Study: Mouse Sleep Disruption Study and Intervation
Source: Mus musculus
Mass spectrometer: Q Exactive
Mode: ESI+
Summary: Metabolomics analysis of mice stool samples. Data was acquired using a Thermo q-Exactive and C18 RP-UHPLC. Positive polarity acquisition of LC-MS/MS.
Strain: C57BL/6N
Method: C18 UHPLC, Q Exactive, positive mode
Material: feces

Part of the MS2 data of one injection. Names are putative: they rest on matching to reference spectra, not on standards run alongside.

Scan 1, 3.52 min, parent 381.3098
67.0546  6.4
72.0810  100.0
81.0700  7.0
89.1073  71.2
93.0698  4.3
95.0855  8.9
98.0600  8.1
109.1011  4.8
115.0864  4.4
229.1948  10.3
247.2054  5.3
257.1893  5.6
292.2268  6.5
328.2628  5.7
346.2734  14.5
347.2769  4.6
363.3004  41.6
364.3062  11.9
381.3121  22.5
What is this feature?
Likely formula C22H40N2O3 ([M+H]+, ion C22H41N2O3+).
Structure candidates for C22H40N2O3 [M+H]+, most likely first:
- CCCCCC(O)C=CC1CCC(=O)C1CCCCC(=O)NCCCCN (in silico) 11%
- none of these 89%
Peak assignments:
- m/z 381.3121 precursor
- m/z 363.3004 C22H39N2O2+
- m/z 346.2734 C22H36NO2+
- m/z 328.2628 C22H34NO+
- m/z 292.2268 C18H30NO2+
- m/z 247.2054 C17H27O+
- m/z 115.0864 C5H11N2O+
- m/z 109.1011 C8H13+
- m/z 98.0600 C5H8NO+
- m/z 95.0855 C7H11+
- m/z 93.0698 C7H9+
- m/z 89.1073 C4H13N2+
- m/z 81.0700 C6H9+
- m/z 72.0810 C4H10N+
- m/z 67.0546 C5H7+

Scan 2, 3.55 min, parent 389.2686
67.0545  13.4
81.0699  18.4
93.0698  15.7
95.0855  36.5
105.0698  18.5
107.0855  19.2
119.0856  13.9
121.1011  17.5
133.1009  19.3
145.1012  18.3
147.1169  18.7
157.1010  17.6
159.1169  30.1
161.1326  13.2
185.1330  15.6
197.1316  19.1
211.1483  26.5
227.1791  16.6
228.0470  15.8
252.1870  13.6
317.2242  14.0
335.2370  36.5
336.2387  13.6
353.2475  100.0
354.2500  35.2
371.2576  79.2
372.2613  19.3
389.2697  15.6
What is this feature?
Composition C24H37O4+; not identified further. Class: Steroids and steroid derivatives.
Peak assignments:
- m/z 389.2697 precursor
- m/z 371.2576 C24H35O3+
- m/z 353.2475 C24H33O2+
- m/z 335.2370 C24H31O+
- m/z 317.2242 C24H29+
- m/z 252.1870 C19H24+•
- m/z 227.1791 C17H23+
- m/z 211.1483 C16H19+
- m/z 197.1316 C15H17+
- m/z 185.1330 C14H17+
- m/z 161.1326 C12H17+
- m/z 159.1169 C12H15+
- m/z 157.1010 C12H13+
- m/z 147.1169 C11H15+
- m/z 145.1012 C11H13+
- m/z 133.1009 C10H13+
- m/z 121.1011 C9H13+
- m/z 119.0856 C9H11+
- m/z 107.0855 C8H11+
- m/z 105.0698 C8H9+
- m/z 95.0855 C7H11+
- m/z 93.0698 C7H9+
- m/z 81.0699 C6H9+
- m/z 67.0545 C5H7+

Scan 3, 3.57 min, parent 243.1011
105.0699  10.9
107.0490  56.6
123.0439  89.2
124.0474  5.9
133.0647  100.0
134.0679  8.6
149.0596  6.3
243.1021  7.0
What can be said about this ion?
Putatively Equol (C15H14O3, [M+H]+): C1(c2ccc(O)cc2)COc2cc(O)ccc2C1. (Isoflavonoids).
Peak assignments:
- m/z 243.1021 precursor
- m/z 149.0596 C9H9O2+
- m/z 133.0647 C9H9O+
- m/z 123.0439 C7H7O2+
- m/z 107.0490 C7H7O+ hydroxybenzyl
- m/z 105.0699 C8H9+

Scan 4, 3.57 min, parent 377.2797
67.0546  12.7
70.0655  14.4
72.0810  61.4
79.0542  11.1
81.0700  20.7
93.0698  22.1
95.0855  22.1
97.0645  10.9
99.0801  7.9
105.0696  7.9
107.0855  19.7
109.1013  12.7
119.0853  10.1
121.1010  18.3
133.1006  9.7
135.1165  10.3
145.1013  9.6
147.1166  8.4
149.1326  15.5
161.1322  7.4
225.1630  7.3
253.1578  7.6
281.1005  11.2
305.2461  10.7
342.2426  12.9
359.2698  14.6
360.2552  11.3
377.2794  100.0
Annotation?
Tentative composition C22H37N2O3+.
Peak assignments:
- m/z 377.2794 precursor
- m/z 360.2552 C22H34NO3+
- m/z 359.2698 C22H35N2O2+
- m/z 342.2426 C22H32NO2+
- m/z 305.2461 C20H33O2+
- m/z 161.1322 C12H17+
- m/z 149.1326 C11H17+
- m/z 147.1166 C11H15+
- m/z 145.1013 C11H13+
- m/z 135.1165 C10H15+
- m/z 133.1006 C10H13+
- m/z 121.1010 C9H13+
- m/z 119.0853 C9H11+
- m/z 109.1013 C8H13+
- m/z 107.0855 C8H11+
- m/z 105.0696 C8H9+
- m/z 99.0801 C6H11O+
- m/z 97.0645 C6H9O+
- m/z 95.0855 C7H11+
- m/z 93.0698 C7H9+
- m/z 81.0700 C6H9+
- m/z 79.0542 C6H7+
- m/z 72.0810 C4H10N+
- m/z 70.0655 C4H8N+
- m/z 67.0546 C5H7+

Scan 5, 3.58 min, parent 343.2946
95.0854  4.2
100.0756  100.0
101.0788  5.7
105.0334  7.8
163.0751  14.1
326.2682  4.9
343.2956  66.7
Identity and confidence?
Composition C19H39N2O3+; not identified further.
Peak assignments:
- m/z 343.2956 precursor
- m/z 326.2682 C19H36NO3+
- m/z 163.0751 C10H11O2+
- m/z 105.0334 C7H5O+
- m/z 100.0756 C5H10NO+
- m/z 95.0854 C7H11+

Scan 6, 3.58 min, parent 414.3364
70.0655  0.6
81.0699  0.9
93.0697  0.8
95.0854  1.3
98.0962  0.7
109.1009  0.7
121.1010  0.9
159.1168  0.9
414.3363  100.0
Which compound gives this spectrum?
Likely formula C27H43NO2 ([M+H]+, ion C27H44NO2+).
Structure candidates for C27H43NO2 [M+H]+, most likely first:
- Ebeiedinone, CC1CCC2C(C)C3CCC4C(CC5C4CC(=O)C4CC(O)CCC45C)C3CN2C1 18%
- Petiline, CC1CCC(C(C)C2CCC3C4CC(=O)C5CC(O)CCC5(C)C4CCC23C)=NC1 14%
- none of these 68%
Peak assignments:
- m/z 414.3363 precursor
- m/z 159.1168 C12H15+
- m/z 121.1010 C9H13+
- m/z 109.1009 C8H13+
- m/z 98.0962 C6H12N+
- m/z 95.0854 C7H11+
- m/z 93.0697 C7H9+
- m/z 81.0699 C6H9+
- m/z 70.0655 C4H8N+

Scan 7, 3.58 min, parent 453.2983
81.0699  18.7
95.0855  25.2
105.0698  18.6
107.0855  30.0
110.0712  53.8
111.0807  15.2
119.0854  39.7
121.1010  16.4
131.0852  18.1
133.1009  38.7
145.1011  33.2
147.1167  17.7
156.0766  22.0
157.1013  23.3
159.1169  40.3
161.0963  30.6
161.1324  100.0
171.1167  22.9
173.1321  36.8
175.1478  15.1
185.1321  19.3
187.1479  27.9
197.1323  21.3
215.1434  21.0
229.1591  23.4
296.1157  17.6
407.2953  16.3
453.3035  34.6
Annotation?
Composition C29H41O4+; not identified further.
Peak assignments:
- m/z 453.3035 precursor
- m/z 407.2953 C28H39O2+
- m/z 229.1591 C16H21O+
- m/z 215.1434 C15H19O+
- m/z 197.1323 C15H17+
- m/z 187.1479 C14H19+
- m/z 185.1321 C14H17+
- m/z 175.1478 C13H19+
- m/z 173.1321 C13H17+
- m/z 171.1167 C13H15+
- m/z 161.1324 C12H17+
- m/z 161.0963 C11H13O+
- m/z 159.1169 C12H15+
- m/z 157.1013 C12H13+
- m/z 147.1167 C11H15+
- m/z 145.1011 C11H13+
- m/z 133.1009 C10H13+
- m/z 131.0852 C10H11+
- m/z 121.1010 C9H13+
- m/z 119.0854 C9H11+
- m/z 111.0807 C7H11O+
- m/z 107.0855 C8H11+
- m/z 105.0698 C8H9+
- m/z 95.0855 C7H11+
- m/z 81.0699 C6H9+

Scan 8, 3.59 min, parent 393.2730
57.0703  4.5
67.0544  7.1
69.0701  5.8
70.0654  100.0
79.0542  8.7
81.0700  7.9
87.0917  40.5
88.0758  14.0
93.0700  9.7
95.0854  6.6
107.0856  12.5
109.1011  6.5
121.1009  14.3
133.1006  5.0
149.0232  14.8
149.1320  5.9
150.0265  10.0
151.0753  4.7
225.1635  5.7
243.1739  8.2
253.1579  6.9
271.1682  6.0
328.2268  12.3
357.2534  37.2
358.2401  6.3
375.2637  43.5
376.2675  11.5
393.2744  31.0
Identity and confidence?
Likely formula C22H36N2O4 ([M+H]+, ion C22H37N2O4+).
Peak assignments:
- m/z 393.2744 precursor
- m/z 375.2637 C22H35N2O3+
- m/z 357.2534 C22H33N2O2+
- m/z 328.2268 C21H30NO2+
- m/z 243.1739 C17H23O+
- m/z 151.0753 C9H11O2+
- m/z 149.1320 C11H17+
- m/z 149.0232 C8H5O3+
- m/z 133.1006 C10H13+
- m/z 121.1009 C9H13+
- m/z 109.1011 C8H13+
- m/z 107.0856 C8H11+
- m/z 95.0854 C7H11+
- m/z 93.0700 C7H9+
- m/z 88.0758 C4H10NO+
- m/z 87.0917 C4H11N2+
- m/z 81.0700 C6H9+
- m/z 79.0542 C6H7+
- m/z 70.0654 C4H8N+
- m/z 69.0701 C5H9+
- m/z 67.0544 C5H7+
- m/z 57.0703 C4H9+

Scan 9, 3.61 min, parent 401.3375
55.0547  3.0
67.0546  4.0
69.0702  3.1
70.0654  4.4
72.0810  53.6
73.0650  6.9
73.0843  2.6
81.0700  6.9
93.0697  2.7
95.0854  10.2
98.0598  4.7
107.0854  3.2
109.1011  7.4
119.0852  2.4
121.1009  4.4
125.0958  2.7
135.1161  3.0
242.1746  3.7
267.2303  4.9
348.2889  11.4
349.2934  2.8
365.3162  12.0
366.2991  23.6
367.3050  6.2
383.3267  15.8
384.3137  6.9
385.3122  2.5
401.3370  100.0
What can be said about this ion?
Likely formula C22H44N2O4 ([M+H]+, ion C22H45N2O4+).
Peak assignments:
- m/z 401.3370 precursor
- m/z 383.3267 C22H43N2O3+
- m/z 366.2991 C22H40NO3+
- m/z 365.3162 C22H41N2O2+
- m/z 348.2889 C22H38NO2+
- m/z 267.2303 C17H31O2+
- m/z 242.1746 C13H24NO3+
- m/z 135.1161 C10H15+
- m/z 125.0958 C8H13O+
- m/z 121.1009 C9H13+
- m/z 119.0852 C9H11+
- m/z 109.1011 C8H13+
- m/z 107.0854 C8H11+
- m/z 98.0598 C5H8NO+
- m/z 95.0854 C7H11+
- m/z 93.0697 C7H9+
- m/z 81.0700 C6H9+
- m/z 73.0650 C4H9O+
- m/z 72.0810 C4H10N+
- m/z 70.0654 C4H8N+
- m/z 69.0702 C5H9+
- m/z 67.0546 C5H7+
- m/z 55.0547 C4H7+

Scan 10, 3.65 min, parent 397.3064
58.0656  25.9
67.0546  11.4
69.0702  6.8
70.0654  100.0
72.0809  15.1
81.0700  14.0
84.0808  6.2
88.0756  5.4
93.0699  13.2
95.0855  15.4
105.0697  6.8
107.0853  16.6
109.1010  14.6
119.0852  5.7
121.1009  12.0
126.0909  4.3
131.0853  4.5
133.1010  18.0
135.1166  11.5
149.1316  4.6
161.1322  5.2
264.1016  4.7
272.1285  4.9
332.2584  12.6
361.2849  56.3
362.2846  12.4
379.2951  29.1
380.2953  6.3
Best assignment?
Likely formula C22H40N2O4 ([M+H]+, ion C22H41N2O4+).
Peak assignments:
- m/z 379.2951 C22H39N2O3+
- m/z 361.2849 C22H37N2O2+
- m/z 332.2584 C21H34NO2+
- m/z 161.1322 C12H17+
- m/z 149.1316 C11H17+
- m/z 135.1166 C10H15+
- m/z 133.1010 C10H13+
- m/z 131.0853 C10H11+
- m/z 126.0909 C7H12NO+
- m/z 121.1009 C9H13+
- m/z 119.0852 C9H11+
- m/z 109.1010 C8H13+
- m/z 107.0853 C8H11+
- m/z 105.0697 C8H9+
- m/z 95.0855 C7H11+
- m/z 93.0699 C7H9+
- m/z 88.0756 C4H10NO+
- m/z 84.0808 C5H10N+
- m/z 81.0700 C6H9+
- m/z 72.0809 C4H10N+
- m/z 70.0654 C4H8N+
- m/z 69.0702 C5H9+
- m/z 67.0546 C5H7+
- m/z 58.0656 C3H8N+

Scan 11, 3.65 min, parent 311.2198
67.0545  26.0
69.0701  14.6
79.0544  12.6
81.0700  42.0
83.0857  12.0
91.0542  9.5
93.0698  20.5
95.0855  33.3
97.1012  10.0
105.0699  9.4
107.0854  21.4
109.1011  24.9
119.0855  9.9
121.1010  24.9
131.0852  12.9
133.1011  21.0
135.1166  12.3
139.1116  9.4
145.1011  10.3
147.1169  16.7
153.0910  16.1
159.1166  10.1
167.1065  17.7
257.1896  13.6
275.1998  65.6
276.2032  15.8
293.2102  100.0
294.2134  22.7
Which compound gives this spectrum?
Composition C18H31O4+; not identified further. Class: Fatty Acyls.
Peak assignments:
- m/z 293.2102 C18H29O3+
- m/z 275.1998 C18H27O2+
- m/z 257.1896 C18H25O+
- m/z 167.1065 C10H15O2+
- m/z 159.1166 C12H15+
- m/z 153.0910 C9H13O2+
- m/z 147.1169 C11H15+
- m/z 145.1011 C11H13+
- m/z 139.1116 C9H15O+
- m/z 135.1166 C10H15+
- m/z 133.1011 C10H13+
- m/z 131.0852 C10H11+
- m/z 121.1010 C9H13+
- m/z 119.0855 C9H11+
- m/z 109.1011 C8H13+
- m/z 107.0854 C8H11+
- m/z 105.0699 C8H9+
- m/z 97.1012 C7H13+
- m/z 95.0855 C7H11+
- m/z 93.0698 C7H9+
- m/z 91.0542 C7H7+
- m/z 83.0857 C6H11+
- m/z 81.0700 C6H9+
- m/z 79.0544 C6H7+
- m/z 69.0701 C5H9+
- m/z 67.0545 C5H7+

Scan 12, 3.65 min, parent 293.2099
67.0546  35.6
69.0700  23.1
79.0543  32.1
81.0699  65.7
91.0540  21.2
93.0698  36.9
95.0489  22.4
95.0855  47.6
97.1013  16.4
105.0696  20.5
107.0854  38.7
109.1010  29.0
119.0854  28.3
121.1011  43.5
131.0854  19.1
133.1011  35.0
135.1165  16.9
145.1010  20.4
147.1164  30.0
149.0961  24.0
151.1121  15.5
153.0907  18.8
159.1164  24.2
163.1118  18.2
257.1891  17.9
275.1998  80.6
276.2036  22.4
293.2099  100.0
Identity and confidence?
Composition C18H29O3+; not identified further. Class: Fatty Acyls.
Peak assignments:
- m/z 293.2099 precursor
- m/z 275.1998 C18H27O2+
- m/z 257.1891 C18H25O+
- m/z 163.1118 C11H15O+
- m/z 159.1164 C12H15+
- m/z 153.0907 C9H13O2+
- m/z 151.1121 C10H15O+
- m/z 149.0961 C10H13O+
- m/z 147.1164 C11H15+
- m/z 145.1010 C11H13+
- m/z 135.1165 C10H15+
- m/z 133.1011 C10H13+
- m/z 131.0854 C10H11+
- m/z 121.1011 C9H13+
- m/z 119.0854 C9H11+
- m/z 109.1010 C8H13+
- m/z 107.0854 C8H11+
- m/z 105.0696 C8H9+
- m/z 97.1013 C7H13+
- m/z 95.0855 C7H11+
- m/z 95.0489 C6H7O+
- m/z 93.0698 C7H9+
- m/z 91.0540 C7H7+
- m/z 81.0699 C6H9+
- m/z 79.0543 C6H7+
- m/z 69.0700 C5H9+
- m/z 67.0546 C5H7+

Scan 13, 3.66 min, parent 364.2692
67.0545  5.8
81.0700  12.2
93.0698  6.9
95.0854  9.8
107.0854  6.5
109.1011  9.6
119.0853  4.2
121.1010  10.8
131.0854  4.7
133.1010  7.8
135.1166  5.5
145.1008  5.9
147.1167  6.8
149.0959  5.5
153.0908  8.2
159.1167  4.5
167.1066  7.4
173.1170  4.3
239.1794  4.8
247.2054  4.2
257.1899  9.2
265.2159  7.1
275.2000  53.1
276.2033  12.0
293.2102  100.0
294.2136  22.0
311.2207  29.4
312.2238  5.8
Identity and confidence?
Likely formula C18H34O6 ([M+NH4]+, ion C18H38NO6+). Class: Fatty Acyls.
Structure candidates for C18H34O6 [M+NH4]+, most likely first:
- Phloionic acid, O=C(O)CCCCCCCC(O)C(O)CCCCCCCC(=O)O 46%
- none of these 54%
Peak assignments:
- m/z 311.2207 C18H31O4+
- m/z 293.2102 C18H29O3+
- m/z 275.2000 C18H27O2+
- m/z 265.2159 C17H29O2+
- m/z 247.2054 C17H27O+
- m/z 173.1170 C9H17O3+
- m/z 167.1066 C10H15O2+
- m/z 159.1167 C12H15+
- m/z 153.0908 C9H13O2+
- m/z 149.0959 C10H13O+
- m/z 147.1167 C11H15+
- m/z 145.1008 C11H13+
- m/z 135.1166 C10H15+
- m/z 133.1010 C10H13+
- m/z 131.0854 C10H11+
- m/z 121.1010 C9H13+
- m/z 119.0853 C9H11+
- m/z 109.1011 C8H13+
- m/z 107.0854 C8H11+
- m/z 95.0854 C7H11+
- m/z 93.0698 C7H9+
- m/z 81.0700 C6H9+
- m/z 67.0545 C5H7+

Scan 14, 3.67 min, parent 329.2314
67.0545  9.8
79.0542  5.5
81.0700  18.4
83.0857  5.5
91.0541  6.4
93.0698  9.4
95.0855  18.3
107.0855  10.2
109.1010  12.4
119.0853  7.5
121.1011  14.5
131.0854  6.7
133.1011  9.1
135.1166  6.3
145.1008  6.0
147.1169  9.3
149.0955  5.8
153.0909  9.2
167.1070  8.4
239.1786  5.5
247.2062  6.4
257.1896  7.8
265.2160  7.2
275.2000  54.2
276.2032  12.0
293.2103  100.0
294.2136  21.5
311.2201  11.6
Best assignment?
Composition C18H33O5+; not identified further. Class: Fatty Acyls.
Peak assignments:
- m/z 311.2201 C18H31O4+
- m/z 293.2103 C18H29O3+
- m/z 275.2000 C18H27O2+
- m/z 265.2160 C17H29O2+
- m/z 257.1896 C18H25O+
- m/z 247.2062 C17H27O+
- m/z 239.1786 C18H23+
- m/z 167.1070 C10H15O2+
- m/z 153.0909 C9H13O2+
- m/z 149.0955 C10H13O+
- m/z 147.1169 C11H15+
- m/z 145.1008 C11H13+
- m/z 135.1166 C10H15+
- m/z 133.1011 C10H13+
- m/z 131.0854 C10H11+
- m/z 121.1011 C9H13+
- m/z 119.0853 C9H11+
- m/z 109.1010 C8H13+
- m/z 107.0855 C8H11+
- m/z 95.0855 C7H11+
- m/z 93.0698 C7H9+
- m/z 91.0541 C7H7+
- m/z 83.0857 C6H11+
- m/z 81.0700 C6H9+
- m/z 79.0542 C6H7+
- m/z 67.0545 C5H7+

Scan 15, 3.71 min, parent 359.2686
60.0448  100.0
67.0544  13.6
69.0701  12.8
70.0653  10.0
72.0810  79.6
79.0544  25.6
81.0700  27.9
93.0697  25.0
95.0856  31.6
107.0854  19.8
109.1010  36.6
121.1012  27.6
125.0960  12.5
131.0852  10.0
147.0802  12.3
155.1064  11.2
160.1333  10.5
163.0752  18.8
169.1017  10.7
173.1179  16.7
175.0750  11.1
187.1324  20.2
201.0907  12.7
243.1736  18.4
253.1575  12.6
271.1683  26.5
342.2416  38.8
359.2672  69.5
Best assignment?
Tentative composition C22H35N2O2+.
Peak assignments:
- m/z 359.2672 precursor
- m/z 342.2416 C22H32NO2+
- m/z 271.1683 C18H23O2+
- m/z 243.1736 C17H23O+
- m/z 201.0907 C13H13O2+
- m/z 175.0750 C11H11O2+
- m/z 169.1017 C13H13+
- m/z 163.0752 C10H11O2+
- m/z 160.1333 C8H18NO2+
- m/z 155.1064 C9H15O2+
- m/z 147.0802 C10H11O+
- m/z 131.0852 C10H11+
- m/z 125.0960 C8H13O+
- m/z 121.1012 C9H13+
- m/z 109.1010 C8H13+
- m/z 107.0854 C8H11+
- m/z 95.0856 C7H11+
- m/z 93.0697 C7H9+
- m/z 81.0700 C6H9+
- m/z 79.0544 C6H7+
- m/z 72.0810 C4H10N+
- m/z 70.0653 C4H8N+
- m/z 69.0701 C5H9+
- m/z 67.0544 C5H7+
- m/z 60.0448 C2H6NO+

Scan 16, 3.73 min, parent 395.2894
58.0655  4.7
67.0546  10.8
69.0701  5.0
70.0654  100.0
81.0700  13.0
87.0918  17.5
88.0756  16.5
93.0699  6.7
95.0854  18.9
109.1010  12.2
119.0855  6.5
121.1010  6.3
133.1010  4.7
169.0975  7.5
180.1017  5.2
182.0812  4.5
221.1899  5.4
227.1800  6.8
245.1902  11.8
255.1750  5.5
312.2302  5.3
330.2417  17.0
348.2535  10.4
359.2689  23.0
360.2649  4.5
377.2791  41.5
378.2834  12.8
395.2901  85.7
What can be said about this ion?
Composition C22H39N2O4+; not identified further.
Peak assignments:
- m/z 395.2901 precursor
- m/z 377.2791 C22H37N2O3+
- m/z 359.2689 C22H35N2O2+
- m/z 348.2535 C21H34NO3+
- m/z 330.2417 C21H32NO2+
- m/z 312.2302 C21H30NO+
- m/z 245.1902 C17H25O+
- m/z 221.1899 C15H25O+
- m/z 182.0812 C9H12NO3+
- m/z 180.1017 C10H14NO2+
- m/z 169.0975 C8H13N2O2+
- m/z 133.1010 C10H13+
- m/z 121.1010 C9H13+
- m/z 119.0855 C9H11+
- m/z 109.1010 C8H13+
- m/z 95.0854 C7H11+
- m/z 93.0699 C7H9+
- m/z 88.0756 C4H10NO+
- m/z 87.0918 C4H11N2+
- m/z 81.0700 C6H9+
- m/z 70.0654 C4H8N+
- m/z 69.0701 C5H9+
- m/z 67.0546 C5H7+
- m/z 58.0655 C3H8N+

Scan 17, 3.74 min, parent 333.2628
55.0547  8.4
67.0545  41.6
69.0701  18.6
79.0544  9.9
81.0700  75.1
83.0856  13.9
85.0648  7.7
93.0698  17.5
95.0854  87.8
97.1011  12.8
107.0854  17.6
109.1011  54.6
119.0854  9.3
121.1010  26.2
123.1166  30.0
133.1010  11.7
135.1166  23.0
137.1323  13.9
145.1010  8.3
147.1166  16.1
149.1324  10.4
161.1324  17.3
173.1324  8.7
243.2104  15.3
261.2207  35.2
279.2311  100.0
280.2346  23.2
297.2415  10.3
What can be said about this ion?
Likely formula C18H36O5 ([M+H]+, ion C18H37O5+). Class: Fatty Acyls.
Structure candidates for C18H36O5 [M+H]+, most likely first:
- CCCCCC(O)C(O)CC(O)CCCCCCCCC(=O)O (in silico) 5%
- 9,10,13-trihydroxystearic acid, CCCCCC(O)CCC(O)C(O)CCCCCCCC(=O)O 4%
- 9,12,13-trihydroxyoctadecanoic acid, CCCCCC(O)C(O)CCC(O)CCCCCCCC(=O)O (in silico) 3%
- none of these 88%
Peak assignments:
- m/z 297.2415 C18H33O3+
- m/z 279.2311 C18H31O2+
- m/z 261.2207 C18H29O+
- m/z 243.2104 C18H27+
- m/z 173.1324 C13H17+
- m/z 161.1324 C12H17+
- m/z 149.1324 C11H17+
- m/z 147.1166 C11H15+
- m/z 145.1010 C11H13+
- m/z 137.1323 C10H17+
- m/z 135.1166 C10H15+
- m/z 133.1010 C10H13+
- m/z 123.1166 C9H15+
- m/z 121.1010 C9H13+
- m/z 119.0854 C9H11+
- m/z 109.1011 C8H13+
- m/z 107.0854 C8H11+
- m/z 97.1011 C7H13+
- m/z 95.0854 C7H11+
- m/z 93.0698 C7H9+
- m/z 85.0648 C5H9O+
- m/z 83.0856 C6H11+
- m/z 81.0700 C6H9+
- m/z 79.0544 C6H7+
- m/z 69.0701 C5H9+
- m/z 67.0545 C5H7+
- m/z 55.0547 C4H7+

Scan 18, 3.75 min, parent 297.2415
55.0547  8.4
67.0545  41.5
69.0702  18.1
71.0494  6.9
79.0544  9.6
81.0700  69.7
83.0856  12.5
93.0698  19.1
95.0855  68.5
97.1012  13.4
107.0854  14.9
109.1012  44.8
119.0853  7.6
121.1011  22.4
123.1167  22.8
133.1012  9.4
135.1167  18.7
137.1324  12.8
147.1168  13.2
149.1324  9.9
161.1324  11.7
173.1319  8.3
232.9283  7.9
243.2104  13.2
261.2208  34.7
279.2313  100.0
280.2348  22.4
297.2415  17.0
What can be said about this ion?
Composition C18H33O3+; not identified further.
Peak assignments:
- m/z 297.2415 precursor
- m/z 279.2313 C18H31O2+
- m/z 261.2208 C18H29O+
- m/z 243.2104 C18H27+
- m/z 161.1324 C12H17+
- m/z 149.1324 C11H17+
- m/z 147.1168 C11H15+
- m/z 137.1324 C10H17+
- m/z 135.1167 C10H15+
- m/z 133.1012 C10H13+
- m/z 123.1167 C9H15+
- m/z 121.1011 C9H13+
- m/z 119.0853 C9H11+
- m/z 109.1012 C8H13+
- m/z 107.0854 C8H11+
- m/z 97.1012 C7H13+
- m/z 95.0855 C7H11+
- m/z 93.0698 C7H9+
- m/z 83.0856 C6H11+
- m/z 81.0700 C6H9+
- m/z 79.0544 C6H7+
- m/z 71.0494 C4H7O+
- m/z 69.0702 C5H9+
- m/z 67.0545 C5H7+
- m/z 55.0547 C4H7+

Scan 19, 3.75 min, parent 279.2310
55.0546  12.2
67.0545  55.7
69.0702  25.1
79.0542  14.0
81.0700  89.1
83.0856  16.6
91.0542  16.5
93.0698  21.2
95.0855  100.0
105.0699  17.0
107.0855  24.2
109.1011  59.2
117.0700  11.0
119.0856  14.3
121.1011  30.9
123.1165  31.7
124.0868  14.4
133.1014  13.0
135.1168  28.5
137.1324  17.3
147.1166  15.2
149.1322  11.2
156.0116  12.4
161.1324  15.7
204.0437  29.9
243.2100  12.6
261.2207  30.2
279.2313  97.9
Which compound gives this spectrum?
Composition C18H31O2+; not identified further. Class: Fatty Acyls.
Peak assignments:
- m/z 279.2313 precursor
- m/z 261.2207 C18H29O+
- m/z 243.2100 C18H27+
- m/z 161.1324 C12H17+
- m/z 149.1322 C11H17+
- m/z 147.1166 C11H15+
- m/z 137.1324 C10H17+
- m/z 135.1168 C10H15+
- m/z 133.1014 C10H13+
- m/z 123.1165 C9H15+
- m/z 121.1011 C9H13+
- m/z 119.0856 C9H11+
- m/z 117.0700 C9H9+
- m/z 109.1011 C8H13+
- m/z 107.0855 C8H11+
- m/z 105.0699 C8H9+
- m/z 95.0855 C7H11+
- m/z 93.0698 C7H9+
- m/z 91.0542 C7H7+
- m/z 83.0856 C6H11+
- m/z 81.0700 C6H9+
- m/z 79.0542 C6H7+
- m/z 69.0702 C5H9+
- m/z 67.0545 C5H7+
- m/z 55.0546 C4H7+

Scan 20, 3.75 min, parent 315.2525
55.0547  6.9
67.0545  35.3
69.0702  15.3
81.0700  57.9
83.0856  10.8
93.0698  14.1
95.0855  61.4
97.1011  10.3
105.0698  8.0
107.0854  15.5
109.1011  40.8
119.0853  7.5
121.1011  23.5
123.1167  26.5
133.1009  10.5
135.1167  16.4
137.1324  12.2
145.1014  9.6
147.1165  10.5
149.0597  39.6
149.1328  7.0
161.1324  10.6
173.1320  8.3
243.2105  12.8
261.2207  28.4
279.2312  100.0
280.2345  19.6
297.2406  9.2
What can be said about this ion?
Likely formula C18H34O4 ([M+H]+, ion C18H35O4+).
Structure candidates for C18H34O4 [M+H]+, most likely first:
- 18-hydroxy-(9,10)-epoxy-octadecanoate, O=C(O)CCCCCCCC1OC1CCCCCCCCO 10%
- none of these 90%
Peak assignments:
- m/z 297.2406 C18H33O3+
- m/z 279.2312 C18H31O2+
- m/z 261.2207 C18H29O+
- m/z 243.2105 C18H27+
- m/z 173.1320 C13H17+
- m/z 161.1324 C12H17+
- m/z 149.1328 C11H17+
- m/z 147.1165 C11H15+
- m/z 145.1014 C11H13+
- m/z 137.1324 C10H17+
- m/z 135.1167 C10H15+
- m/z 133.1009 C10H13+
- m/z 123.1167 C9H15+
- m/z 121.1011 C9H13+
- m/z 119.0853 C9H11+
- m/z 109.1011 C8H13+
- m/z 107.0854 C8H11+
- m/z 105.0698 C8H9+
- m/z 97.1011 C7H13+
- m/z 95.0855 C7H11+
- m/z 93.0698 C7H9+
- m/z 83.0856 C6H11+
- m/z 81.0700 C6H9+
- m/z 69.0702 C5H9+
- m/z 67.0545 C5H7+
- m/z 55.0547 C4H7+

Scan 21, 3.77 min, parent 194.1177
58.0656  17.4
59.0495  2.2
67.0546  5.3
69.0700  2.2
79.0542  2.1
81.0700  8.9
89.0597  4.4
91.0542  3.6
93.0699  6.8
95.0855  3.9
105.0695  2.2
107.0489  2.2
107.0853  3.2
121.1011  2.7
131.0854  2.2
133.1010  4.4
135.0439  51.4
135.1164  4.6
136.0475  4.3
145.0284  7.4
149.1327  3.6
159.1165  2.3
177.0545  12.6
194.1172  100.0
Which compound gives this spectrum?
Composition C11H16NO2+; not identified further.
Structure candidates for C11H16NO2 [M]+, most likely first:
- (4-carboxyphenyl)methyl-trimethylazanium, C[N+](C)(C)Cc1ccc(C(=O)O)cc1 15%
- none of these 85%
Peak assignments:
- m/z 194.1172 precursor
- m/z 135.1164 C10H15+
- m/z 135.0439 C8H7O2+
- m/z 133.1010 C10H13+
- m/z 131.0854 C10H11+
- m/z 121.1011 C9H13+
- m/z 107.0853 C8H11+
- m/z 107.0489 C7H7O+
- m/z 105.0695 C8H9+
- m/z 95.0855 C7H11+
- m/z 93.0699 C7H9+
- m/z 91.0542 C7H7+
- m/z 81.0700 C6H9+
- m/z 79.0542 C6H7+
- m/z 69.0700 C5H9+
- m/z 67.0546 C5H7+
- m/z 59.0495 C3H7O+
- m/z 58.0656 C3H8N+

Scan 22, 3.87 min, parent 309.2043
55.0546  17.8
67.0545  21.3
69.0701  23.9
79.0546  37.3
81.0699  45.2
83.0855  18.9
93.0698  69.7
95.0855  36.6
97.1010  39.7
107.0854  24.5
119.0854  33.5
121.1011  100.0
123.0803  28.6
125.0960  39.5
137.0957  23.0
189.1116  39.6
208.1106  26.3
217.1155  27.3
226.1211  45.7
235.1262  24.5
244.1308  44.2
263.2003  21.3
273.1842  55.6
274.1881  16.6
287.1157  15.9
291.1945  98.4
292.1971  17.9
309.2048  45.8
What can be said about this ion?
Tentative composition C18H29O4+.
Peak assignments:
- m/z 309.2048 precursor
- m/z 291.1945 C18H27O3+
- m/z 273.1842 C18H25O2+
- m/z 263.2003 C17H27O2+
- m/z 226.1211 C12H18O4+•
- m/z 189.1116 C9H17O4+
- m/z 137.0957 C9H13O+
- m/z 125.0960 C8H13O+
- m/z 123.0803 C8H11O+
- m/z 121.1011 C9H13+
- m/z 119.0854 C9H11+
- m/z 107.0854 C8H11+
- m/z 97.1010 C7H13+
- m/z 95.0855 C7H11+
- m/z 93.0698 C7H9+
- m/z 83.0855 C6H11+
- m/z 81.0699 C6H9+
- m/z 79.0546 C6H7+
- m/z 69.0701 C5H9+
- m/z 67.0545 C5H7+
- m/z 55.0546 C4H7+
